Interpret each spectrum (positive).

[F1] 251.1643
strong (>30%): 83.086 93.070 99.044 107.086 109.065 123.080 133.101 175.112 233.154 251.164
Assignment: Level 3: related to the [M+H-2H2O]+ ion of Dihydroartemisinin, CC1CCC2C(C)C(O)OC3OC4(C)CCC1C32OO4, with +H2 (+2.0157 Da). Ion formula C15H23O3+. The formula is firmer than the structure. Eluted at 6.4 min.
Peak assignments: 251.164 = precursor; 233.154 = C15H21O2+ (loss of H2O); 175.112 = C12H15O+ (loss of C3H8O2); 133.101 = C10H13+; 123.080 = C8H11O+; 109.065 = C7H9O+; 107.086 = C8H11+; 93.070 = C7H9+; 83.086 = C6H11+

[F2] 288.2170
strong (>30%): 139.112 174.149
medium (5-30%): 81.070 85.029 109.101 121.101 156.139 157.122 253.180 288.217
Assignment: Ion formula C15H30NO4+; adduct and structure open. Eluted at 6.4 min.
Peak assignments: 288.217 = precursor; 253.180 = C15H25O3+ (loss of H2O + NH3); 174.149 = C9H20NO2+; 157.122 = C9H17O2+; 156.139 = C9H18NO+; 139.112 = C9H15O+; 121.101 = C9H13+; 109.101 = C8H13+; 85.029 = C4H5O2+; 81.070 = C6H9+

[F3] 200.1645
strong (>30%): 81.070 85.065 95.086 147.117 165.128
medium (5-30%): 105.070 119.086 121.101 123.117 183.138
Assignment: Ion formula C11H22NO2+; adduct and structure open. Eluted at 6.4 min.
Peak assignments: 183.138 = C11H19O2+ (loss of NH3); 165.128 = C11H17O+ (loss of H2O + NH3); 147.117 = C11H15+ (loss of 2 H2O + NH3); 123.117 = C9H15+ (loss of C2H7NO2); 121.101 = C9H13+ (loss of C2H9NO2); 119.086 = C9H11+ (loss of C2H11NO2); 105.070 = C8H9+ (loss of C3H13NO2); 95.086 = C7H11+; 85.065 = C5H9O+; 81.070 = C6H9+

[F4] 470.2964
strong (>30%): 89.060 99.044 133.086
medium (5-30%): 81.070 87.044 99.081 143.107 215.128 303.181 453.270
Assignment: C21H44NO10+; most likely C21H40O10 as [M+NH4]+. No structure assigned. Eluted at 6.4 min.
Peak assignments: 453.270 = C21H41O10+ (loss of NH3); 215.128 = C11H19O4+; 143.107 = C8H15O2+; 133.086 = C6H13O3+; 99.081 = C6H11O+; 99.044 = C5H7O2+; 89.060 = C4H9O2+; 87.044 = C4H7O2+; 81.070 = C6H9+

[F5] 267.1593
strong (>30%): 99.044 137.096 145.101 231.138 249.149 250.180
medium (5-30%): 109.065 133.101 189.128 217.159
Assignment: Ion formula C15H23O4+; adduct and structure open. Eluted at 6.5 min.
Peak assignments: 249.149 = C15H21O3+ (loss of H2O); 231.138 = C15H19O2+ (loss of 2 H2O); 189.128 = C13H17O+ (loss of C2H6O3); 145.101 = C11H13+; 137.096 = C9H13O+; 133.101 = C10H13+; 109.065 = C7H9O+; 99.044 = C5H7O2+

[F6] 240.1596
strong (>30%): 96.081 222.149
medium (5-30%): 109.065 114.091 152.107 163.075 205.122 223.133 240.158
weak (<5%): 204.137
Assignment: Ion formula C13H22NO3+; adduct and structure open. Eluted at 6.5 min.
Peak assignments: 240.158 = precursor; 223.133 = C13H19O3+ (loss of NH3); 222.149 = C13H20NO2+ (loss of H2O); 205.122 = C13H17O2+ (loss of H2O + NH3); 163.075 = C10H11O2+ (loss of C3H11NO); 152.107 = C9H14NO+ (loss of C4H8O2); 114.091 = C6H12NO+; 109.065 = C7H9O+; 96.081 = C6H10N+

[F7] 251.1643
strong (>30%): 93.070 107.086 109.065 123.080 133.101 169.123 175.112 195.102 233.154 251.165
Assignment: C15H23O3+; most likely C15H22O3 as [M+H]+. No structure assigned. Eluted at 6.5 min.
Peak assignments: 251.165 = precursor; 233.154 = C15H21O2+ (loss of H2O); 195.102 = C11H15O3+ (loss of C4H8); 175.112 = C12H15O+ (loss of C3H8O2); 169.123 = C10H17O2+ (loss of C5H6O); 133.101 = C10H13+; 123.080 = C8H11O+; 109.065 = C7H9O+; 107.086 = C8H11+; 93.070 = C7H9+

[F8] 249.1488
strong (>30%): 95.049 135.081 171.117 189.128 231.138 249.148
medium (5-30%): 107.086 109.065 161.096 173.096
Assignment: Ion formula C15H21O3+; adduct and structure open. Eluted at 6.5 min.
Peak assignments: 249.148 = precursor; 231.138 = C15H19O2+ (loss of H2O); 189.128 = C13H17O+ (loss of C2H4O2); 173.096 = C12H13O+ (loss of C3H8O2); 171.117 = C13H15+ (loss of C2H6O3); 161.096 = C11H13O+ (loss of C4H8O2); 135.081 = C9H11O+; 109.065 = C7H9O+; 107.086 = C8H11+; 95.049 = C6H7O+

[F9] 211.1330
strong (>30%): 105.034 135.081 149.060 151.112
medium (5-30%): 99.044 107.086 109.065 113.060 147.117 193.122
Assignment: Ion formula C12H19O3+; adduct and structure open. Eluted at 6.5 min.
Peak assignments: 193.122 = C12H17O2+ (loss of H2O); 151.112 = C10H15O+ (loss of C2H4O2); 149.060 = C9H9O2+ (loss of C3H10O); 147.117 = C11H15+ (loss of CH2O2 + H2O); 135.081 = C9H11O+ (loss of C3H8O2); 113.060 = C6H9O2+ (loss of C6H10O); 109.065 = C7H9O+; 107.086 = C8H11+; 105.034 = C7H5O+; 99.044 = C5H7O2+

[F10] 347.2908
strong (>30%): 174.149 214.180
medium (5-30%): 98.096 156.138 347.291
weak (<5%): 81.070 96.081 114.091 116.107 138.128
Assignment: Ion formula C18H39N2O4+; adduct and structure open. Eluted at 6.5 min.
Peak assignments: 347.291 = precursor; 214.180 = C12H24NO2+; 174.149 = C9H20NO2+; 156.138 = C9H18NO+; 98.096 = C6H12N+

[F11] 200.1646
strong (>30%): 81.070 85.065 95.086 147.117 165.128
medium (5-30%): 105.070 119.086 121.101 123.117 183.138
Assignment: Ion formula C11H22NO2+; adduct and structure open. Eluted at 6.5 min.
Peak assignments: 183.138 = C11H19O2+ (loss of NH3); 165.128 = C11H17O+ (loss of H2O + NH3); 147.117 = C11H15+ (loss of 2 H2O + NH3); 123.117 = C9H15+ (loss of C2H7NO2); 121.101 = C9H13+ (loss of C2H9NO2); 119.086 = C9H11+ (loss of C2H11NO2); 105.070 = C8H9+ (loss of C3H13NO2); 95.086 = C7H11+; 85.065 = C5H9O+; 81.070 = C6H9+

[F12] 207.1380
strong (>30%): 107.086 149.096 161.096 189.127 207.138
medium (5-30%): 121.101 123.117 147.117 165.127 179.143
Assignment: Ion formula C13H19O2+; adduct and structure open. Eluted at 6.5 min.
Peak assignments: 207.138 = precursor; 189.127 = C13H17O+ (loss of H2O); 179.143 = C12H19O+ (loss of CO); 165.127 = C11H17O+ (loss of C2H2O); 161.096 = C11H13O+ (loss of C2H6O); 149.096 = C10H13O+ (loss of C3H6O); 147.117 = C11H15+ (loss of C2H4O2); 123.117 = C9H15+ (loss of C4H4O2); 121.101 = C9H13+ (loss of C4H6O2); 107.086 = C8H11+

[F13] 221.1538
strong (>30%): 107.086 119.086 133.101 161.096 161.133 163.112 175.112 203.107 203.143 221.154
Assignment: Ion formula C14H21O2+; adduct and structure open. Eluted at 6.6 min.
Peak assignments: 221.154 = precursor; 203.143 = C14H19O+ (loss of H2O); 175.112 = C12H15O+ (loss of C2H6O); 163.112 = C11H15O+ (loss of C3H6O); 161.133 = C12H17+ (loss of C2H4O2); 161.096 = C11H13O+ (loss of C3H8O); 133.101 = C10H13+ (loss of C4H8O2); 119.086 = C9H11+; 107.086 = C8H11+

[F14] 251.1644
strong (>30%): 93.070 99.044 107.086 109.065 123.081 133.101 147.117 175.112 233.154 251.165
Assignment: Ion formula C15H23O3+; adduct and structure open. Eluted at 6.6 min.
Peak assignments: 251.165 = precursor; 233.154 = C15H21O2+ (loss of H2O); 175.112 = C12H15O+ (loss of C3H8O2); 147.117 = C11H15+; 133.101 = C10H13+; 123.081 = C8H11O+; 109.065 = C7H9O+; 107.086 = C8H11+; 99.044 = C5H7O2+; 93.070 = C7H9+

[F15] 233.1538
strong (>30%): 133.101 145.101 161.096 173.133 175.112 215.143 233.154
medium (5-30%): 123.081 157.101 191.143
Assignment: Ion formula C15H21O2+; adduct and structure open. Eluted at 6.6 min.
Peak assignments: 233.154 = precursor; 215.143 = C15H19O+ (loss of H2O); 191.143 = C13H19O+ (loss of C2H2O); 175.112 = C12H15O+ (loss of C3H6O); 173.133 = C13H17+ (loss of C2H4O2); 161.096 = C11H13O+ (loss of C4H8O); 157.101 = C12H13+ (loss of C3H8O2); 145.101 = C11H13+ (loss of C4H8O2); 133.101 = C10H13+; 123.081 = C8H11O+

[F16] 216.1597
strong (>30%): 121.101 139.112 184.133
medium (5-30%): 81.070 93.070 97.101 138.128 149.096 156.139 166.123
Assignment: C11H22NO3+; most likely C11H21NO3 as [M+H]+. No structure assigned. Likely class: Fatty Acyls. Eluted at 6.6 min.
Peak assignments: 184.133 = C10H18NO2+ (loss of CH4O); 166.123 = C10H16NO+ (loss of CH6O2); 156.139 = C9H18NO+ (loss of C2H4O2); 149.096 = C10H13O+ (loss of CH9NO2); 139.112 = C9H15O+ (loss of C2H7NO2); 138.128 = C9H16N+ (loss of C2H6O3); 121.101 = C9H13+ (loss of C2H9NO3); 97.101 = C7H13+; 93.070 = C7H9+; 81.070 = C6H9+

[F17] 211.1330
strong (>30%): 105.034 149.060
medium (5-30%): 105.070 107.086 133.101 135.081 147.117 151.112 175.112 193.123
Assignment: Ion formula C12H19O3+; adduct and structure open. Eluted at 6.6 min.
Peak assignments: 193.123 = C12H17O2+ (loss of H2O); 175.112 = C12H15O+ (loss of 2 H2O); 151.112 = C10H15O+ (loss of C2H4O2); 149.060 = C9H9O2+ (loss of C3H10O); 147.117 = C11H15+ (loss of CH2O2 + H2O); 135.081 = C9H11O+ (loss of C3H8O2); 133.101 = C10H13+ (loss of C2H6O3); 107.086 = C8H11+; 105.070 = C8H9+; 105.034 = C7H5O+

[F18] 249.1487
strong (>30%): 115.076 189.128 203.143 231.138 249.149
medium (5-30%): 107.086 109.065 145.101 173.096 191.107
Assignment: Ion formula C15H21O3+; adduct and structure open. Likely class: Prenol lipids. Eluted at 6.6 min.
Peak assignments: 249.149 = precursor; 231.138 = C15H19O2+ (loss of H2O); 203.143 = C14H19O+ (loss of CH2O2); 191.107 = C12H15O2+ (loss of C3H6O); 189.128 = C13H17O+ (loss of C2H4O2); 173.096 = C12H13O+ (loss of C3H8O2); 145.101 = C11H13+; 115.076 = C6H11O2+; 109.065 = C7H9O+; 107.086 = C8H11+

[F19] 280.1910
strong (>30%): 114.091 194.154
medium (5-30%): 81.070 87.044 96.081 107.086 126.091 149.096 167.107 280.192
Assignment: Ion formula C16H26NO3+; adduct and structure open. Eluted at 6.6 min.
Peak assignments: 280.192 = precursor; 194.154 = C12H20NO+ (loss of C4H6O2); 167.107 = C10H15O2+; 149.096 = C10H13O+; 126.091 = C7H12NO+; 114.091 = C6H12NO+; 107.086 = C8H11+; 96.081 = C6H10N+; 87.044 = C4H7O2+; 81.070 = C6H9+

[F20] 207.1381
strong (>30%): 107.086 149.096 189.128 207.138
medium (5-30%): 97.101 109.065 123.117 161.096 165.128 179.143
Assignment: Ion formula C13H19O2+; adduct and structure open. Eluted at 6.6 min.
Peak assignments: 207.138 = precursor; 189.128 = C13H17O+ (loss of H2O); 179.143 = C12H19O+ (loss of CO); 165.128 = C11H17O+ (loss of C2H2O); 161.096 = C11H13O+ (loss of C2H6O); 149.096 = C10H13O+ (loss of C3H6O); 123.117 = C9H15+ (loss of C4H4O2); 109.065 = C7H9O+ (loss of C6H10O); 107.086 = C8H11+; 97.101 = C7H13+

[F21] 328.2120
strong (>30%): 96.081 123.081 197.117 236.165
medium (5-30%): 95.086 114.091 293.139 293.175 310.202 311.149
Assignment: Ion formula C17H30NO5+; adduct and structure open. Eluted at 6.6 min.
Peak assignments: 310.202 = C17H28NO4+ (loss of H2O); 293.175 = C17H25O4+ (loss of H2O + NH3); 236.165 = C14H22NO2+ (loss of C3H8O3); 197.117 = C11H17O3+; 123.081 = C8H11O+; 114.091 = C6H12NO+; 96.081 = C6H10N+; 95.086 = C7H11+

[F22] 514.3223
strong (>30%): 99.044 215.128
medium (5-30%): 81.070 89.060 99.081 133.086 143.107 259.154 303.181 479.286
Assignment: C23H48NO11+; most likely C23H44O11 as [M+NH4]+. No structure assigned. Eluted at 6.7 min.
Peak assignments: 479.286 = C23H43O10+ (loss of H2O + NH3); 259.154 = C13H23O5+; 215.128 = C11H19O4+; 143.107 = C8H15O2+; 133.086 = C6H13O3+; 99.081 = C6H11O+; 99.044 = C5H7O2+; 89.060 = C4H9O2+; 81.070 = C6H9+

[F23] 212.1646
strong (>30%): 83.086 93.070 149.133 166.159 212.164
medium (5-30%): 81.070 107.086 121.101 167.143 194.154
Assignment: Ion formula C12H22NO2+; adduct and structure open. Eluted at 6.7 min.
Peak assignments: 212.164 = precursor; 194.154 = C12H20NO+ (loss of H2O); 167.143 = C11H19O+ (loss of CH3NO); 166.159 = C11H20N+ (loss of CH2O2); 149.133 = C11H17+ (loss of CH5NO2); 121.101 = C9H13+ (loss of C3H9NO2); 107.086 = C8H11+; 93.070 = C7H9+; 83.086 = C6H11+; 81.070 = C6H9+

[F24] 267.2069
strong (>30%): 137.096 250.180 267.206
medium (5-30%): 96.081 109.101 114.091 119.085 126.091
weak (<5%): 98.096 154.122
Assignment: Ion formula C15H27N2O2+; adduct and structure open. Eluted at 6.7 min.
Peak assignments: 267.206 = precursor; 250.180 = C15H24NO2+ (loss of NH3); 137.096 = C9H13O+; 126.091 = C7H12NO+; 119.085 = C9H11+; 114.091 = C6H12NO+; 109.101 = C8H13+; 96.081 = C6H10N+

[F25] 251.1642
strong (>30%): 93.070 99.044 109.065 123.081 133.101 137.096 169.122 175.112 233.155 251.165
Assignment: Ion formula C15H23O3+; adduct and structure open. Eluted at 6.7 min.
Peak assignments: 251.165 = precursor; 233.155 = C15H21O2+ (loss of H2O); 175.112 = C12H15O+ (loss of C3H8O2); 169.122 = C10H17O2+ (loss of C5H6O); 137.096 = C9H13O+; 133.101 = C10H13+; 123.081 = C8H11O+; 109.065 = C7H9O+; 99.044 = C5H7O2+; 93.070 = C7H9+

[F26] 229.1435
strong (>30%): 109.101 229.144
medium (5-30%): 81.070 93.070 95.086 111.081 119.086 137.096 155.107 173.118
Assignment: C12H21O4+; most likely C12H20O4 as [M+H]+. No structure assigned. Eluted at 6.7 min.
Peak assignments: 229.144 = precursor; 173.118 = C9H17O3+ (loss of C3H4O); 155.107 = C9H15O2+ (loss of C3H6O2); 137.096 = C9H13O+ (loss of C3H8O3); 119.086 = C9H11+; 111.081 = C7H11O+; 109.101 = C8H13+; 95.086 = C7H11+; 93.070 = C7H9+; 81.070 = C6H9+

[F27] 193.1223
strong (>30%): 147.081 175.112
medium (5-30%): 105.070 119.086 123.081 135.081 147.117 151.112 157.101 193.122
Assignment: Ion formula C12H17O2+; adduct and structure open. Eluted at 6.7 min.
Peak assignments: 193.122 = precursor; 175.112 = C12H15O+ (loss of H2O); 157.101 = C12H13+ (loss of 2 H2O); 151.112 = C10H15O+ (loss of C2H2O); 147.117 = C11H15+ (loss of CH2O2); 147.081 = C10H11O+ (loss of C2H6O); 135.081 = C9H11O+ (loss of C3H6O); 123.081 = C8H11O+ (loss of C4H6O); 119.086 = C9H11+ (loss of C3H6O2); 105.070 = C8H9+ (loss of C4H8O2)

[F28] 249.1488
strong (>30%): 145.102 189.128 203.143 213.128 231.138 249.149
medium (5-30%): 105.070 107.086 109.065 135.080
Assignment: Ion formula C15H21O3+; adduct and structure open. Likely class: Prenol lipids. Eluted at 6.7 min.
Peak assignments: 249.149 = precursor; 231.138 = C15H19O2+ (loss of H2O); 213.128 = C15H17O+ (loss of 2 H2O); 203.143 = C14H19O+ (loss of CH2O2); 189.128 = C13H17O+ (loss of C2H4O2); 145.102 = C11H13+; 135.080 = C9H11O+; 109.065 = C7H9O+; 107.086 = C8H11+; 105.070 = C8H9+

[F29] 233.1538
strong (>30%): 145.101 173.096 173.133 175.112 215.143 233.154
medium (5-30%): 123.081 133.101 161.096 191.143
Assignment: Ion formula C15H21O2+; adduct and structure open. Eluted at 6.8 min.
Peak assignments: 233.154 = precursor; 215.143 = C15H19O+ (loss of H2O); 191.143 = C13H19O+ (loss of C2H2O); 175.112 = C12H15O+ (loss of C3H6O); 173.133 = C13H17+ (loss of C2H4O2); 173.096 = C12H13O+ (loss of C3H8O); 161.096 = C11H13O+ (loss of C4H8O); 145.101 = C11H13+ (loss of C4H8O2); 133.101 = C10H13+; 123.081 = C8H11O+

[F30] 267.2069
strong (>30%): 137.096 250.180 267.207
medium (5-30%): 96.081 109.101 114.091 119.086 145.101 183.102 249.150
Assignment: Ion formula C15H27N2O2+; adduct and structure open. Eluted at 6.8 min.
Peak assignments: 267.207 = precursor; 250.180 = C15H24NO2+ (loss of NH3); 145.101 = C11H13+; 137.096 = C9H13O+; 119.086 = C9H11+; 114.091 = C6H12NO+; 109.101 = C8H13+; 96.081 = C6H10N+

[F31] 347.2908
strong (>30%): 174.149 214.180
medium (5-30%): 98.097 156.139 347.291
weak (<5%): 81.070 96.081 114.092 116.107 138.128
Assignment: Ion formula C18H39N2O4+; adduct and structure open. Eluted at 6.8 min.
Peak assignments: 347.291 = precursor; 214.180 = C12H24NO2+; 174.149 = C9H20NO2+; 156.139 = C9H18NO+; 114.092 = C6H12NO+; 98.097 = C6H12N+

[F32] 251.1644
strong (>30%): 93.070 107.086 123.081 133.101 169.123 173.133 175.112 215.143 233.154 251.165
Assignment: Ion formula C15H23O3+; adduct and structure open. Eluted at 6.8 min.
Peak assignments: 251.165 = precursor; 233.154 = C15H21O2+ (loss of H2O); 215.143 = C15H19O+ (loss of 2 H2O); 175.112 = C12H15O+ (loss of C3H8O2); 173.133 = C13H17+ (loss of C2H6O3); 169.123 = C10H17O2+ (loss of C5H6O); 133.101 = C10H13+; 123.081 = C8H11O+; 107.086 = C8H11+; 93.070 = C7H9+

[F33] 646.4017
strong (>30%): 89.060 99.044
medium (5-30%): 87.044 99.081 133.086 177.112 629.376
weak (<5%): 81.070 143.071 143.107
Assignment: C29H60NO14+; most likely C29H56O14 as [M+NH4]+. No structure assigned. Likely class: Carboxylic acids and derivatives. Eluted at 6.8 min.
Ranked candidates for C29H56O14 [M+NH4]+: C#CCOCCOCCOCCOCCOCCOCCOCCOCCOCCOCCOCCOCCOCCO: 0.21; other: 0.79
Peak assignments: 629.376 = C29H57O14+ (loss of NH3); 177.112 = C8H17O4+; 133.086 = C6H13O3+; 99.081 = C6H11O+; 99.044 = C5H7O2+; 89.060 = C4H9O2+; 87.044 = C4H7O2+; 81.070 = C6H9+

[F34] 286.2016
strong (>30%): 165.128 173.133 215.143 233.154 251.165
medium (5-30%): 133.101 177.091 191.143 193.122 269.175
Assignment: Ion formula C15H28NO4+; adduct and structure open. Eluted at 6.8 min.
Peak assignments: 269.175 = C15H25O4+ (loss of NH3); 251.165 = C15H23O3+ (loss of H2O + NH3); 233.154 = C15H21O2+ (loss of 2 H2O + NH3); 215.143 = C15H19O+ (loss of H9NO3); 193.122 = C12H17O2+ (loss of C3H11NO2); 191.143 = C13H19O+ (loss of C2H9NO3); 173.133 = C13H17+; 165.128 = C11H17O+; 133.101 = C10H13+

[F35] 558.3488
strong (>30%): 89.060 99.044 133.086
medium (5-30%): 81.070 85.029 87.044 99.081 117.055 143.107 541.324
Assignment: C25H52NO12+; most likely C25H48O12 as [M+NH4]+. No structure assigned. Eluted at 6.8 min.
Peak assignments: 541.324 = C25H49O12+ (loss of NH3); 143.107 = C8H15O2+; 133.086 = C6H13O3+; 117.055 = C5H9O3+; 99.081 = C6H11O+; 99.044 = C5H7O2+; 89.060 = C4H9O2+; 87.044 = C4H7O2+; 85.029 = C4H5O2+; 81.070 = C6H9+

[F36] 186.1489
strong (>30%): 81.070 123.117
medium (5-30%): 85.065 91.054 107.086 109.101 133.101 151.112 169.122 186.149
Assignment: Ion formula C10H20NO2+; adduct and structure open. Eluted at 6.8 min.
Peak assignments: 186.149 = precursor; 169.122 = C10H17O2+ (loss of NH3); 151.112 = C10H15O+ (loss of H2O + NH3); 133.101 = C10H13+ (loss of 2 H2O + NH3); 123.117 = C9H15+ (loss of CH5NO2); 109.101 = C8H13+ (loss of C2H7NO2); 107.086 = C8H11+ (loss of C2H9NO2); 91.054 = C7H7+ (loss of C3H13NO2); 85.065 = C5H9O+; 81.070 = C6H9+

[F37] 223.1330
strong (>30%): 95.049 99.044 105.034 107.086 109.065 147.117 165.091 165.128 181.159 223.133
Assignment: Ion formula C13H19O3+; adduct and structure open. Eluted at 6.8 min.
Peak assignments: 223.133 = precursor; 165.128 = C11H17O+ (loss of C2H2O2); 165.091 = C10H13O2+ (loss of C3H6O); 147.117 = C11H15+ (loss of C2H4O3); 109.065 = C7H9O+; 107.086 = C8H11+; 105.034 = C7H5O+; 99.044 = C5H7O2+; 95.049 = C6H7O+

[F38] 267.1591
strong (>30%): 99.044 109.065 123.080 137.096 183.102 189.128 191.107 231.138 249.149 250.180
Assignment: Ion formula C15H23O4+; adduct and structure open. Eluted at 6.8 min.
Peak assignments: 249.149 = C15H21O3+ (loss of H2O); 231.138 = C15H19O2+ (loss of 2 H2O); 191.107 = C12H15O2+ (loss of C3H8O2); 189.128 = C13H17O+ (loss of C2H6O3); 183.102 = C10H15O3+ (loss of C5H8O); 137.096 = C9H13O+; 123.080 = C8H11O+; 109.065 = C7H9O+; 99.044 = C5H7O2+

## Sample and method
Source given for the study: environmental samples
Instrument: Q Exactive
Study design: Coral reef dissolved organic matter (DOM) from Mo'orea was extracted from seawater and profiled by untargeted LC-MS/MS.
Method: Q Exactive LC-MS/MS, PPL extract
Material: seawater DOM (PPL extract)
Setting: coral reef, Mo'orea
Project: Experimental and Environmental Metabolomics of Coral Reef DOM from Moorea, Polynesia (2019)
